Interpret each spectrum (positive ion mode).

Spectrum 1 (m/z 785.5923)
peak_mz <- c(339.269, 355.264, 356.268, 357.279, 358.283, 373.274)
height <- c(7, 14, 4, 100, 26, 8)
label <- c("C24H35O+", "C24H35O2+", NA, "C24H37O2+", NA, "C24H37O3+")
The ion is C48H81O8+. Likely class: Steroids and steroid derivatives. Confidence 1.00. RT 392 s.
Candidates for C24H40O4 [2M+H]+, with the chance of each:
- Deoxycholic acid, CC(CCC(=O)O)C1CCC2C3CCC4CC(O)CCC4(C)C3CC(O)C12C: 30%
- ChenoDeoxyCholic acid, CC(CCC(=O)O)C1CCC2C3C(O)CC4CC(O)CCC4(C)C3CCC12C: 13%
- Hyodeoxycholic acid, CC(CCC(=O)O)C1CCC2C3CC(O)C4CC(O)CCC4(C)C3CCC12C: 5%
- CC(CCC(=O)O)C1CCC2C3CCC4CC(O)CCC4(C)C3C(O)CC12C: 4%
- 1beta,3alpha-Dihydroxy-5beta-cholan-24-oic Acid, CC(CCC(=O)O)C1CCC2C3CCC4CC(O)CC(O)C4(C)C3CCC12C: 3%
- something else: 45%

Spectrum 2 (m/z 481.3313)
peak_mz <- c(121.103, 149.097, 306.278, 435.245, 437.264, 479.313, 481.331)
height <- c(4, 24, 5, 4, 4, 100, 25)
Not annotated. RT 408 s.

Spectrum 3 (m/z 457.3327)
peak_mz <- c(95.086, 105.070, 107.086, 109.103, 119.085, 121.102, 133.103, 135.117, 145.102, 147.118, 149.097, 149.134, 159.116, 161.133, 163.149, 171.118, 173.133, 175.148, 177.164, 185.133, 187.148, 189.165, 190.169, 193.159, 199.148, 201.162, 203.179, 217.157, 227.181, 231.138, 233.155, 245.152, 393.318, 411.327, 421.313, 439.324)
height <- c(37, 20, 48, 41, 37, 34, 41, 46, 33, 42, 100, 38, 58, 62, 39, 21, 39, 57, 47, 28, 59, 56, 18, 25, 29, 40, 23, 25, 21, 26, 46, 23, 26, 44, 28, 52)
label <- c("C7H11+", "C8H9+", "C8H11+", NA, "C9H11+", "C9H13+", "C10H13+", "C10H15+", "C11H13+", "C11H15+", "C10H13O+", NA, "C12H15+", "C12H17+", "C12H19+", "C13H15+", "C13H17+", "C13H19+", "C13H21+", NA, "C14H19+", "C14H21+", NA, "C13H21O+", NA, NA, "C15H23+", NA, NA, NA, NA, NA, NA, "C28H43O2+", NA, "C29H43O3+")
Level 3: related to the [M+H]+ ion of 3-Hydroxy-11-ursen-28,13-olide, CC1CCC23CCC4(C)C5(C)CCC6C(C)(C)C(O)CCC6(C)C5C=CC4(OC2=O)C3C1C, with +O -CH2 (+1.9793 Da). 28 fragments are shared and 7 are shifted. That gives C29H44O4 ([M+H]+). The scaffold is a hypothesis. RT 411 s.

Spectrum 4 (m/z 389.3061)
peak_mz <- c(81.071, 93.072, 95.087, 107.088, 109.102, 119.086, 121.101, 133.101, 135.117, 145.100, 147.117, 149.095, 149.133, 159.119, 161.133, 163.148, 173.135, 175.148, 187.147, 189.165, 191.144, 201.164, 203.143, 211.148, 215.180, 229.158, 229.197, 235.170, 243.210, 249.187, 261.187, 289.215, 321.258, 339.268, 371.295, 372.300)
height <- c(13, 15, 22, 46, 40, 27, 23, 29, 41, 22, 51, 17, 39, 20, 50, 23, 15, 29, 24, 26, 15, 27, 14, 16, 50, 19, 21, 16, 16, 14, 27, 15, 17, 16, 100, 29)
label <- c("C6H9+", NA, "C7H11+", NA, "C8H13+", "C9H11+", "C9H13+", "C10H13+", "C10H15+", NA, "C11H15+", NA, "C11H17+", NA, "C12H17+", "C12H19+", NA, NA, NA, "C14H21+", "C13H19O+", "C15H21+", NA, "C16H19+", "C16H23+", NA, NA, "C15H23O2+", NA, NA, "C17H25O2+", NA, "C24H33+", "C24H35O+", "C25H39O2+", NA)
The ion is C25H41O3+. Likely class: Steroids and steroid derivatives. Confidence 1.00. RT 450 s.
Candidates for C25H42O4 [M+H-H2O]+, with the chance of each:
- Methyl Deoxycholate, COC(=O)CCC(C)C1CCC2C3CCC4CC(O)CCC4(C)C3CC(O)C12C: 23%
- COC1CCC2(C)C(CCC3C2CC(O)C2(C)C(C(C)CCC(=O)O)CCC32)C1: 3%
- something else: 74%

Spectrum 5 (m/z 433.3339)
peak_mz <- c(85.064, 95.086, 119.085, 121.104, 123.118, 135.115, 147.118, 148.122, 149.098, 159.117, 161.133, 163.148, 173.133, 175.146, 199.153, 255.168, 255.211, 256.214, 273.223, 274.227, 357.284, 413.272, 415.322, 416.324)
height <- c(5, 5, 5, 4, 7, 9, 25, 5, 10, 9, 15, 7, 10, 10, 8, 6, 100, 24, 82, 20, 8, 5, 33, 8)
label <- c(NA, "C7H11+", "C9H11+", NA, "C9H15+", NA, "C11H15+", NA, "C10H13O+", "C12H15+", "C12H17+", "C12H19+", "C13H17+", NA, NA, NA, "C19H27+", NA, "C19H29O+", NA, NA, NA, "C27H43O3+", NA)
Likely formula C27H44O4 ([M+H]+, ion C27H45O4+). Confidence 0.97. RT 461 s.

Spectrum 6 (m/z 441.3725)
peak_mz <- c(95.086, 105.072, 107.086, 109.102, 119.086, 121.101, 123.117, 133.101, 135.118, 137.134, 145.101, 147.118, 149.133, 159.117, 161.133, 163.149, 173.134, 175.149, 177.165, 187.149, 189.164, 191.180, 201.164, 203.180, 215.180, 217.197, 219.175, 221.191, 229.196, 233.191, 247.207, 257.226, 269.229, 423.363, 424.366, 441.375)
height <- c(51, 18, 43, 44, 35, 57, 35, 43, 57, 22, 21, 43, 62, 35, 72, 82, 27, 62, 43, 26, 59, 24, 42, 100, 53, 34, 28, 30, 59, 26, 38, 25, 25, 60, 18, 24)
label <- c("C7H11+", NA, "C8H11+", "C8H13+", "C9H11+", "C9H13+", "C9H15+", "C10H13+", "C10H15+", "C10H17+", "C11H13+", "C11H15+", "C11H17+", "C12H15+", "C12H17+", "C12H19+", NA, "C13H19+", "C13H21+", "C14H19+", "C14H21+", "C14H23+", "C15H21+", "C15H23+", "C16H23+", "C16H25+", "C15H23O+", "C15H25O+", "C17H25+", "C16H25O+", "C17H27O+", "C19H29+", NA, "C30H47O+", NA, "precursor")
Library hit: Soyaspongenol C; C30H48O2; [M+H]+; CC1(C)C=CC2(C)CCC3(C)C(=CCC4C5(C)CCC(O)C(C)(CO)C5CCC43C)C2C1. (Lipids and lipid-like molecules > Prenol lipids). RT 467 s.

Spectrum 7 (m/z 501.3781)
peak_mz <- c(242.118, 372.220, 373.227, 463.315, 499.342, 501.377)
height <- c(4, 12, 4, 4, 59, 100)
Unknown. RT 504 s.

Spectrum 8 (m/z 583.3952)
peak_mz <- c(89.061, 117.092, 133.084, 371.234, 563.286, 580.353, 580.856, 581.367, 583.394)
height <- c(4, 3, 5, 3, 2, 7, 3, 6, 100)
Not annotated. RT 508 s.

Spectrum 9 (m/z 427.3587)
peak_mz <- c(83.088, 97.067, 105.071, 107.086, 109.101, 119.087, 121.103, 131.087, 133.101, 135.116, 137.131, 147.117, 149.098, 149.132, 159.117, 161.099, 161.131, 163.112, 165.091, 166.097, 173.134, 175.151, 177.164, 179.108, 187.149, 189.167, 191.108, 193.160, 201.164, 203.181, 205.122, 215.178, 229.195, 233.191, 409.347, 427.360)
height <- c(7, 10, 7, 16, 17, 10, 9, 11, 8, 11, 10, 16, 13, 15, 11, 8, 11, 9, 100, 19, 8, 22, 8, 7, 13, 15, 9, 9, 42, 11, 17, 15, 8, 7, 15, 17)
label <- c(NA, NA, "C8H9+", "C8H11+", "C8H13+", "C9H11+", NA, NA, "C10H13+", NA, NA, "C11H15+", NA, "C11H17+", "C12H15+", NA, NA, "C11H15O+", "C10H13O2+", NA, NA, NA, "C13H21+", "C11H15O2+", "C14H19+", NA, "C12H15O2+", "C13H21O+", "C15H21+", NA, "C13H17O2+", NA, NA, "C16H25O+", "C29H45O+", "precursor")
The ion is C29H47O2+. Confidence 0.93. RT 511 s.

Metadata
Sample origin: Mus musculus
Instrument: maXis
Study design: Untargeted LC-MS/MS metabolomics of mouse samples from a study of type I and type II natural killer T cells in non-alcoholic steatohepatitis.
Preparation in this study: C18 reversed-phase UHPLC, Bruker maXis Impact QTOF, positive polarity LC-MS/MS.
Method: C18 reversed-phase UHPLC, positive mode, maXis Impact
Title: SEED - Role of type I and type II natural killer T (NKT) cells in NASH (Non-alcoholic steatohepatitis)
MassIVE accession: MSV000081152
